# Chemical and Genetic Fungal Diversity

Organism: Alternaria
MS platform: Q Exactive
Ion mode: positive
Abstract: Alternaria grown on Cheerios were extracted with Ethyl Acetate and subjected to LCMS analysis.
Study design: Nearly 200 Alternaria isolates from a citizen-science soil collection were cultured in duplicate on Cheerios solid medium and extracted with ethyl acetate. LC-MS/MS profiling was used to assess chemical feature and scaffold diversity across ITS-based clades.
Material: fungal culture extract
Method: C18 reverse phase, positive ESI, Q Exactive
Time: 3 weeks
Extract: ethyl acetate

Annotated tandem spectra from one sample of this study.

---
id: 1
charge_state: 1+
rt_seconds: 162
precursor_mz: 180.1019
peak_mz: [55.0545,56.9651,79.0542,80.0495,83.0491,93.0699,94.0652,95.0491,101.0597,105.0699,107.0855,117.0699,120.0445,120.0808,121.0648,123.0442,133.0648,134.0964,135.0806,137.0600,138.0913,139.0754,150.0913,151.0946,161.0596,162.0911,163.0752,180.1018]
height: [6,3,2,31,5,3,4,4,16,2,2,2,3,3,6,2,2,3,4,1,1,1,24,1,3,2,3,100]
annotation: ["C4H7+",null,"C6H7+","C5H6N+","C5H7O+ loss of C5H7NO","C7H9+ loss of C3H5NO2","C6H8N+ loss of C4H6O2","C6H7O+ loss of C4H7NO","C5H9O2+ loss of C5H5N","C8H9+ loss of C2H5NO2","C8H11+ loss of C2H3NO2","C9H9+ loss of CH5NO2","C7H6NO+ loss of C3H8O","C8H10N+ loss of C2H4O2","C8H9O+ loss of C2H5NO","C7H7O2+ loss of C3H7N","C9H9O+ loss of CH5NO","C9H12N+ loss of CH2O2","C9H11O+ loss of CH3NO","C8H9O2+ loss of C2H5N","C8H12NO+ loss of C2H2O","C8H11O2+ loss of C2H3N","C9H12NO+ loss of CH2O",null,null,"C10H12NO+ loss of H2O","C10H11O2+ loss of NH3","C10H14NO2+ precursor"]
Assignment: Composition C10H14NO2+; not identified further. (p = 0.99)

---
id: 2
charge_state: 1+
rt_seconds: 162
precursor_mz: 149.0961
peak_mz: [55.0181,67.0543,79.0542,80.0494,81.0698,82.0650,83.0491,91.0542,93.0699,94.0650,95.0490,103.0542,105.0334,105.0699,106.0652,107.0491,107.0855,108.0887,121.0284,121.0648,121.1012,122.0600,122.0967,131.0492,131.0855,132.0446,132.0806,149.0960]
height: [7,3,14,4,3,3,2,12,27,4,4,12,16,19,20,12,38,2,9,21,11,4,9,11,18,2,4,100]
annotation: ["C3H3O+ loss of C7H10","C5H7+ loss of C5H6O","C6H7+ loss of C4H6O",null,"C6H9+ loss of C4H4O",null,"C5H7O+ loss of C5H6","C7H7+ loss of C3H6O","C7H9+ loss of C3H4O",null,"C6H7O+ loss of C4H6","C8H7+ loss of C2H6O","C7H5O+ loss of C3H8","C8H9+ loss of C2H4O",null,"C7H7O+ loss of C3H6","C8H11+ loss of C2H2O",null,null,"C8H9O+ loss of C2H4",null,null,null,null,"C10H11+ loss of H2O",null,null,"C10H13O+ precursor"]
Assignment: Composition C10H13O+; not identified further. (p = 1.00)

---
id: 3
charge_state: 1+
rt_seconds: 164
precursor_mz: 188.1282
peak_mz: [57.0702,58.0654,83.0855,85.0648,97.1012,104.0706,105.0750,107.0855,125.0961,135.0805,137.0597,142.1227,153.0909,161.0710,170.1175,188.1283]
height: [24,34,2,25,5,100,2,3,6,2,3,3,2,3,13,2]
annotation: ["C4H9+","C3H8N+",null,"C5H9O+","C7H13+ loss of C2H5NO3","C4H10NO2+ loss of C5H8O",null,null,"C8H13O+ loss of CH5NO2",null,null,null,null,null,"C9H16NO2+ loss of H2O","C9H18NO3+ precursor"]
Assignment: C9H18NO3+; most likely C9H17NO3 as [M+H]+. No structure assigned. Class: Carboxylic acids and derivatives. (p = 0.97)

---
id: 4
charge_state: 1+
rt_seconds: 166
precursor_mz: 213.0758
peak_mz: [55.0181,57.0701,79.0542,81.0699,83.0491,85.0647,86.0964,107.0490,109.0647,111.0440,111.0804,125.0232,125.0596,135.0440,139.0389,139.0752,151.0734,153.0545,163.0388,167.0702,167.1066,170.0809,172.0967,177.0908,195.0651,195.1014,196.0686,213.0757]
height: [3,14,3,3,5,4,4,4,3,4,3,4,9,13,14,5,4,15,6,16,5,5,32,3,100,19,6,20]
annotation: [null,"C4H9+",null,null,"C5H7O+",null,null,null,null,"C6H7O2+",null,null,"C7H9O2+ loss of C3H4O3","C8H7O2+ loss of C2H6O3","C7H7O3+ loss of C3H6O2","C8H11O2+ loss of C2H2O3",null,"C8H9O3+ loss of C2H4O2","C9H7O3+ loss of CH6O2","C9H11O3+ loss of CH2O2",null,null,null,null,"C10H11O4+ loss of H2O",null,null,"C10H13O5+ precursor"]
Assignment: C10H13O5+; most likely C10H12O5 as [M+H]+. No structure assigned. Class: Pyrans. (p = 0.96)

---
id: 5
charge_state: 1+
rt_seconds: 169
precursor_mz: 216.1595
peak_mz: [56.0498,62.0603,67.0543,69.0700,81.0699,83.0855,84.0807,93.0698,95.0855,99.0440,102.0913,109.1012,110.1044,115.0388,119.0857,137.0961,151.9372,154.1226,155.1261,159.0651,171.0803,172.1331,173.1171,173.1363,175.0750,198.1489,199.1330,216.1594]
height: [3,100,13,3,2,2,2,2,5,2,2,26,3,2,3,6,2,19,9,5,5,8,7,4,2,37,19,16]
annotation: [null,"C2H8NO+","C5H7+",null,null,null,null,null,"C7H11+",null,null,"C8H13+",null,null,null,"C9H13O+ loss of C2H9NO2",null,"C9H16NO+ loss of C2H6O2",null,null,null,"C9H18NO2+ loss of C2H4O","C9H17O3+ loss of C2H5N",null,null,"C11H20NO2+ loss of H2O","C11H19O3+ loss of NH3","C11H22NO3+ precursor"]
Assignment: C11H22NO3+; most likely C11H21NO3 as [M+H]+. No structure assigned. Class: Organonitrogen compounds. (p = 0.95).
Possible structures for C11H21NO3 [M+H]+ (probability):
O=CCCCCCCCC(=O)NCCO (in silico) (0.11)
CC(=O)CCCCCCC(=O)NCCO (in silico) (0.07)
other (0.82)

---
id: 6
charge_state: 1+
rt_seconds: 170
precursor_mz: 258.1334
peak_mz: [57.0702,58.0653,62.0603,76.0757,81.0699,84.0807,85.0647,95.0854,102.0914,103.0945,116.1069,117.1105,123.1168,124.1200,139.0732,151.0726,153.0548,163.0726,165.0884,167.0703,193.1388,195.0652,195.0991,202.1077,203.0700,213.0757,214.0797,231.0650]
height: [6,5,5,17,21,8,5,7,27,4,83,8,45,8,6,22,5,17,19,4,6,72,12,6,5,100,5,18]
annotation: ["C4H9+",null,null,null,"C6H9+",null,"C5H9O+","C7H11+",null,null,null,null,"C9H15+",null,null,null,"C8H9O3+",null,null,"C9H11O3+ loss of C3H9NO2",null,"C10H11O4+ loss of C2H9NO",null,"C9H16NO4+ loss of C3H4O",null,"C10H13O5+ loss of C2H7N",null,null]
Assignment: Composition C12H20NO5+; not identified further. (p = 0.97)

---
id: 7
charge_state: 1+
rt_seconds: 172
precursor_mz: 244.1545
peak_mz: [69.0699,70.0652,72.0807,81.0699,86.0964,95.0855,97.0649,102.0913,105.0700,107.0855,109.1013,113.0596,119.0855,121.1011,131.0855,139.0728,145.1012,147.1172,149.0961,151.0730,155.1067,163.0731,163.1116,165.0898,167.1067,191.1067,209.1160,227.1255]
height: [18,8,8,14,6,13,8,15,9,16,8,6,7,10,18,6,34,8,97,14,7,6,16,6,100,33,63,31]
annotation: ["C5H9+",null,null,"C6H9+",null,"C7H11+","C6H9O+",null,"C8H9+","C8H11+","C8H13+","C6H9O2+","C9H11+",null,"C10H11+",null,"C11H13+ loss of CH9NO4","C11H15+ loss of CH7NO4","C10H13O+ loss of C2H9NO3",null,"C9H15O2+ loss of C3H7NO2",null,"C11H15O+ loss of CH7NO3",null,"C10H15O2+ loss of C2H7NO2","C12H15O2+ loss of 2 H2O + NH3",null,null]
Assignment: C12H22NO4+; most likely C12H18O4 as [M+NH4]+. No structure assigned. (p = 0.98)

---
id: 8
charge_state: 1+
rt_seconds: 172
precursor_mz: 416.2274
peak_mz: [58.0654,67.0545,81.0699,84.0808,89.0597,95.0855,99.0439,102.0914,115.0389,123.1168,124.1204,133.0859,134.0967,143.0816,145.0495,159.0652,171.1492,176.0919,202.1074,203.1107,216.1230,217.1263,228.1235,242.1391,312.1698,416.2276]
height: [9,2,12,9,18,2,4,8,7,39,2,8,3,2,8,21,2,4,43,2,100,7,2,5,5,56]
annotation: ["C3H8N+",null,"C6H9+","C5H10N+","C4H9O2+",null,"C5H7O2+","C5H12NO+","C5H7O3+","C9H15+",null,"C6H13O3+",null,null,"C6H9O4+","C7H11O4+",null,"C7H14NO4+","C9H16NO4+",null,"C10H18NO4+",null,null,"C12H20NO4+",null,"C20H34NO8+ precursor"]
Assignment: C20H34NO8+; most likely C20H33NO8 as [M+H]+. No structure assigned. (p = 0.95)

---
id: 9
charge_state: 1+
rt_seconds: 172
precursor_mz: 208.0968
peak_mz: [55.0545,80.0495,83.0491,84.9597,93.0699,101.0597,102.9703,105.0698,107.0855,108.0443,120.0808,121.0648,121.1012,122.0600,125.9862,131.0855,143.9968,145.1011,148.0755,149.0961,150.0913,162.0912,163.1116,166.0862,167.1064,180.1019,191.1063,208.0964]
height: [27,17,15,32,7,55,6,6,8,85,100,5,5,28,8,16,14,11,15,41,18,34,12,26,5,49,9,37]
annotation: ["C4H7+","C5H6N+","C5H7O+",null,"C7H9+","C5H9O2+",null,"C8H9+","C8H11+","C6H6NO+","C8H10N+ loss of C3H4O3","C8H9O+ loss of C3H5NO2",null,"C7H8NO+ loss of C4H6O2",null,"C10H11+ loss of CH3NO3",null,null,"C9H10NO+ loss of C2H4O2","C10H13O+ loss of CHNO2","C9H12NO+ loss of C2H2O2","C10H12NO+ loss of CH2O2",null,"C9H12NO2+ loss of C2H2O",null,"C10H14NO2+ loss of CO",null,"C11H14NO3+ precursor"]
Assignment: Composition C11H14NO3+; not identified further. (p = 0.99)

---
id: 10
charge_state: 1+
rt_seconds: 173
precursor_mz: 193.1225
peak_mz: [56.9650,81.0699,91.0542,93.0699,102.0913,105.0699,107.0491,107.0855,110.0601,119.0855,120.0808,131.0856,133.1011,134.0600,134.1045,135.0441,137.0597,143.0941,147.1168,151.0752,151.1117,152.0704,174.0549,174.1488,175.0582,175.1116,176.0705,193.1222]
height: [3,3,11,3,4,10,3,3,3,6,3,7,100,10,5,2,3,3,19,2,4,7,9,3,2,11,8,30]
annotation: [null,null,"C7H7+",null,null,"C8H9+ loss of C4H8O2",null,null,null,"C9H11+ loss of C3H6O2",null,"C10H11+ loss of C2H6O2","C10H13+ loss of C2H4O2",null,null,null,null,null,"C11H15+ loss of CH2O2",null,null,null,null,null,null,"C12H15O+ loss of H2O",null,"C12H17O2+ precursor"]
Assignment: Composition C12H17O2+; not identified further. (p = 1.00)

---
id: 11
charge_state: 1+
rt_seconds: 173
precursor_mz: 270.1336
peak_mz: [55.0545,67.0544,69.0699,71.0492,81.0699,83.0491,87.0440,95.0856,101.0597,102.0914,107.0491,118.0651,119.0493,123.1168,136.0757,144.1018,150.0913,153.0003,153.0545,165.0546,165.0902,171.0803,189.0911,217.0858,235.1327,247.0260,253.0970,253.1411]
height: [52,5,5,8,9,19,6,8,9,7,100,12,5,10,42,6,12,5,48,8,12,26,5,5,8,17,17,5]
annotation: ["C4H7+","C5H7+","C5H9+","C4H7O+","C6H9+","C5H7O+","C4H7O2+","C7H11+","C5H9O2+",null,"C7H7O+",null,"C8H7O+","C9H15+",null,null,"C9H12NO+",null,"C8H9O3+","C9H9O3+","C10H13O2+","C12H11O+ loss of CH9NO4","C12H13O2+ loss of CH7NO3","C13H13O3+ loss of 2 H2O + NH3",null,null,null,null]
Assignment: Composition C13H20NO5+; not identified further. (p = 0.99)

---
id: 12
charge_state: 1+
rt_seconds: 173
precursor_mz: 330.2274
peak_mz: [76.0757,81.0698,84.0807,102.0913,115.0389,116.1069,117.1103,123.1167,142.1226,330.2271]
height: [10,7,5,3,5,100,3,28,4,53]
annotation: ["C3H10NO+","C6H9+","C5H10N+",null,"C5H7O3+","C6H14NO+",null,"C9H15+","C8H16NO+","C17H32NO5+ precursor"]
Assignment: C17H32NO5+; most likely C17H31NO5 as [M+H]+. No structure assigned. Class: Fatty Acyls. (p = 0.97).
Possible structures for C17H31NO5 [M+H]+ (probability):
COCCN1C(C)(C)CC(OC(=O)CCCC(=O)O)CC1(C)C (in silico) (0.09)
COCCN1C(C)(C)CC(OC(=O)CCC(=O)OC)CC1(C)C (in silico) (0.06)
other (0.85)

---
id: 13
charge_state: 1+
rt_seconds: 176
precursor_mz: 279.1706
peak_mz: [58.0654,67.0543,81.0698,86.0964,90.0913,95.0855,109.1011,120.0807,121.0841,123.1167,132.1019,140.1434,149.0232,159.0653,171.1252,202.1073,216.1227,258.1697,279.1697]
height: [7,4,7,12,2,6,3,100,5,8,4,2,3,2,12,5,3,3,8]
annotation: ["C3H8N+","C5H7+","C6H9+","C5H12N+",null,"C7H11+",null,"C8H10N+",null,"C9H15+",null,null,null,null,null,null,null,null,"C15H23N2O3+ precursor"]
Assignment: C15H23N2O3+; most likely C15H22N2O3 as [M+H]+. No structure assigned. Class: Carboxylic acids and derivatives. (p = 0.99)

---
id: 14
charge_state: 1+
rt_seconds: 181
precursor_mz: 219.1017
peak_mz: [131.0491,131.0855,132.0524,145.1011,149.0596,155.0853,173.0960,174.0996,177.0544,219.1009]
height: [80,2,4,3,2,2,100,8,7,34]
annotation: ["C9H7O+ loss of C4H8O2",null,null,null,null,null,"C12H13O+ loss of CH2O2",null,"C10H9O3+ loss of C3H6","C13H15O3+ precursor"]
Assignment: Composition C13H15O3+; not identified further. (p = 1.00)

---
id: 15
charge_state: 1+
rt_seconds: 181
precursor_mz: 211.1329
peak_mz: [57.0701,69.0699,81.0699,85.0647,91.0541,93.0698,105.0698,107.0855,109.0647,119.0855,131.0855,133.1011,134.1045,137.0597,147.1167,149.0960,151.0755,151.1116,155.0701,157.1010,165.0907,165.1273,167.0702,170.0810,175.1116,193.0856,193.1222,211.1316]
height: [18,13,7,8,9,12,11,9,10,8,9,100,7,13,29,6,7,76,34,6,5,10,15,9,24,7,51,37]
annotation: ["C4H9+ (piece *C=CCC)","C5H9+ (piece *CC=CCC)","C6H9+","C5H9O+","C7H7+","C7H9+","C8H9+","C8H11+","C7H9O+","C9H11+ loss of C3H8O3","C10H11+ loss of C2H8O3","C10H13+ loss of C2H6O3",null,"C8H9O2+ loss of C4H10O","C11H15+ loss of CH2O2 + H2O","C10H13O+ loss of C2H6O2","C9H11O2+ loss of C3H8O","C10H15O+ (piece *C1CCC(=O)C1CC=CCC)","C8H11O3+ (piece *CC1C(=O)CCC1CC(=O)O)","C12H13+ loss of 3 H2O",null,"C11H17O+ loss of CH2O2",null,null,"C12H15O+ loss of 2 H2O",null,"C12H17O2+ loss of H2O","C12H19O3+ precursor"]
Assignment: Jasmonic acid, C12H18O3, [M+H]+, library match (level 2). SMILES CCC=CCC1C(=O)CCC1CC(=O)O. Compound class: Lipids and lipid-like molecules / Fatty Acyls.

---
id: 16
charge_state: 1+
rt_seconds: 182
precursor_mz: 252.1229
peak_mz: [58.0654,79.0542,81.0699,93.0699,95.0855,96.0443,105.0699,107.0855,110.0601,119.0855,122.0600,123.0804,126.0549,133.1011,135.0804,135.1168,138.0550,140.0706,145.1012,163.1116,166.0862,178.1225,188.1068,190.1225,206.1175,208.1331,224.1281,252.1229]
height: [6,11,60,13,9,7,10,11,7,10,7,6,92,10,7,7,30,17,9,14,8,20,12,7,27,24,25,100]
annotation: ["C3H8N+","C6H7+","C6H9+","C7H9+","C7H11+","C5H6NO+","C8H9+","C8H11+","C6H8NO+","C9H11+","C7H8NO+","C8H11O+","C6H8NO2+","C10H13+","C9H11O+","C10H15+","C7H8NO2+","C7H10NO2+","C11H13+","C11H15O+ loss of C2H3NO3","C9H12NO2+ loss of C4H6O2","C11H16NO+ loss of C2H2O3","C12H14NO+ loss of CH2O2 + H2O","C12H16NO+ loss of CH2O3","C12H16NO2+ loss of CH2O2","C12H18NO2+ loss of CO2","C12H18NO3+ loss of CO","C13H18NO4+ precursor"]
Assignment: Composition C13H18NO4+; not identified further. (p = 1.00)

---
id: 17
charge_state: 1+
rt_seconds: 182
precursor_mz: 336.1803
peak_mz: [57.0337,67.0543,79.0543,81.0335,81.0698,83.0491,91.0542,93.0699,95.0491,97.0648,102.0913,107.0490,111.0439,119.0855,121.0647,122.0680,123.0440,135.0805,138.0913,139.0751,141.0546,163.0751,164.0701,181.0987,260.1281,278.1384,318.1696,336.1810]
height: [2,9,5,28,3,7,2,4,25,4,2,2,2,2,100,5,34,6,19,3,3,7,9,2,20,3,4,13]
annotation: [null,"C5H7+","C6H7+","C5H5O+",null,"C5H7O+",null,null,"C6H7O+",null,null,null,null,null,"C8H9O+",null,"C7H7O2+","C9H11O+","C8H12NO+",null,null,"C10H11O2+","C9H10NO2+",null,"C15H18NO3+ loss of C3H8O2",null,"C18H24NO4+ loss of H2O","C18H26NO5+ precursor"]
Assignment: C18H26NO5+; most likely C18H25NO5 as [M+H]+. No structure assigned. Class: Phenols. (p = 0.87)

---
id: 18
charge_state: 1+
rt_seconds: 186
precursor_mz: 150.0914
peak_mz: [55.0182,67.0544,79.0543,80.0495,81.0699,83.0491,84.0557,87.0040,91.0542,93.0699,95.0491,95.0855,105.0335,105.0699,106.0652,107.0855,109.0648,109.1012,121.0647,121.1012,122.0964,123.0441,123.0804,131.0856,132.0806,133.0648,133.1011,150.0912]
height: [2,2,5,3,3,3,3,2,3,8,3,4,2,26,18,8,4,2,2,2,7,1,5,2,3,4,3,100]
annotation: ["C3H3O+ loss of C6H9N","C5H7+ loss of C4H5NO","C6H7+ loss of C3H5NO","C5H6N+ loss of C4H6O","C6H9+ loss of C3H3NO","C5H7O+ loss of C4H5N",null,null,"C7H7+ loss of C2H5NO","C7H9+ loss of C2H3NO","C6H7O+ loss of C3H5N","C7H11+ loss of C2HNO","C7H5O+ loss of C2H7N","C8H9+ loss of CH3NO","C7H8N+ loss of C2H4O","C8H11+ loss of HNCO","C7H9O+ loss of C2H3N",null,"C8H9O+ loss of CH3N",null,"C8H12N+ loss of CO",null,"C8H11O+ loss of HCN",null,"C9H10N+ loss of H2O","C9H9O+ loss of NH3",null,"C9H12NO+ precursor"]
Assignment: Composition C9H12NO+; not identified further. (p = 0.99)

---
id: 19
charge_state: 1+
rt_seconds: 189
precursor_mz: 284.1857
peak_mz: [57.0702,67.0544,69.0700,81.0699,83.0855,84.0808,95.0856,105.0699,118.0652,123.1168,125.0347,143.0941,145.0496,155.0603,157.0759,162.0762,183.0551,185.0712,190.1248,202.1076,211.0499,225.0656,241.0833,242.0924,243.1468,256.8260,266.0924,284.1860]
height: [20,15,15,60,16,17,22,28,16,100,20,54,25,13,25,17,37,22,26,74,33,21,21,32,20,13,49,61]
annotation: ["C4H9+","C5H7+","C5H9+","C6H9+","C6H11+",null,"C7H11+","C8H9+",null,"C9H15+",null,null,"C6H9O4+",null,null,"C6H12NO4+",null,null,null,"C9H16NO4+ loss of C6H10",null,null,null,null,null,null,null,"C15H26NO4+ precursor"]
Assignment: Composition C15H26NO4+; not identified further. (p = 0.92)

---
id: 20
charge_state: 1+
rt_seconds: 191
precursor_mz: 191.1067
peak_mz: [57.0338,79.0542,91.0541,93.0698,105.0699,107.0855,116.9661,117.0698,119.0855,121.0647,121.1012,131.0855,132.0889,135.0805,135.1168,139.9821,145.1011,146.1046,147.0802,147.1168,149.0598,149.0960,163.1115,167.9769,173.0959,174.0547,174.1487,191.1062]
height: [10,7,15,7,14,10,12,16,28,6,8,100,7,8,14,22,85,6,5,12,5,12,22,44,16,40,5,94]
annotation: ["C3H5O+","C6H7+","C7H7+","C7H9+ loss of C5H6O2","C8H9+ loss of C4H6O2","C8H11+ loss of C4H4O2",null,"C9H9+ loss of C3H6O2","C9H11+ loss of C3H4O2","C8H9O+ loss of C4H6O",null,"C10H11+ loss of C2H4O2",null,"C9H11O+ loss of C3H4O","C10H15+ loss of C2O2",null,"C11H13+ loss of CH2O2",null,"C10H11O+ loss of C2H4O","C11H15+ loss of CO2","C9H9O2+ loss of C3H6","C10H13O+ loss of C2H2O","C11H15O+ loss of CO",null,"C12H13O+ loss of H2O",null,null,"C12H15O2+ precursor"]
Assignment: Composition C12H15O2+; not identified further. (p = 1.00)

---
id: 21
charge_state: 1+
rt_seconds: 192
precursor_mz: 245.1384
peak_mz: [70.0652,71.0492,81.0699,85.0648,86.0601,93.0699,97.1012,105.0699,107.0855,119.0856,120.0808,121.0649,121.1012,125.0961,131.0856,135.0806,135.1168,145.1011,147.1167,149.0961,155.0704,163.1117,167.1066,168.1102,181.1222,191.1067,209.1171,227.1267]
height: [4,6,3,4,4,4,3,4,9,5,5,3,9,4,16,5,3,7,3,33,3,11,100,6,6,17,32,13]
annotation: [null,"C4H7O+",null,"C5H9O+",null,"C7H9+",null,"C8H9+","C8H11+","C9H11+",null,null,null,"C8H13O+","C10H11+","C9H11O+",null,"C11H13+",null,"C10H13O+ loss of C2H8O4",null,"C11H15O+ loss of CH6O4","C10H15O2+ loss of C2H6O3",null,"C11H17O2+ loss of CH2O2 + H2O","C12H15O2+ loss of 3 H2O","C12H17O3+ loss of 2 H2O",null]
Assignment: C12H21O5+; most likely C12H20O5 as [M+H]+. No structure assigned. (p = 0.95)

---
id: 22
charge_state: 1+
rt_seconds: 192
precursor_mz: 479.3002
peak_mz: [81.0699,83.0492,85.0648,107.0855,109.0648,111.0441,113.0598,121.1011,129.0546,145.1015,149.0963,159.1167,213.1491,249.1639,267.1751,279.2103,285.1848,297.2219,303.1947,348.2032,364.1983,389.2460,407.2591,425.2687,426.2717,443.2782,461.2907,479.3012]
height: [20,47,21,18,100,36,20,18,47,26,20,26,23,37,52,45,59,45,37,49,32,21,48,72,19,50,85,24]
annotation: ["C6H9+","C5H7O+","C5H9O+","C8H11+","C7H9O+","C6H7O2+","C6H9O2+",null,"C6H9O3+","C11H13+","C10H13O+","C12H15+","C12H21O3+","C19H21+",null,null,"C19H25O2+","C21H29O+","C19H27O3+",null,null,"C27H33O2+ loss of H10O5","C27H35O3+ loss of H8O4","C27H37O4+ loss of 3 H2O",null,"C27H39O5+ loss of 2 H2O","C27H41O6+ loss of H2O","C27H43O7+ precursor"]
Assignment: Composition C27H43O7+; not identified further. Class: Steroids and steroid derivatives. (p = 0.99)
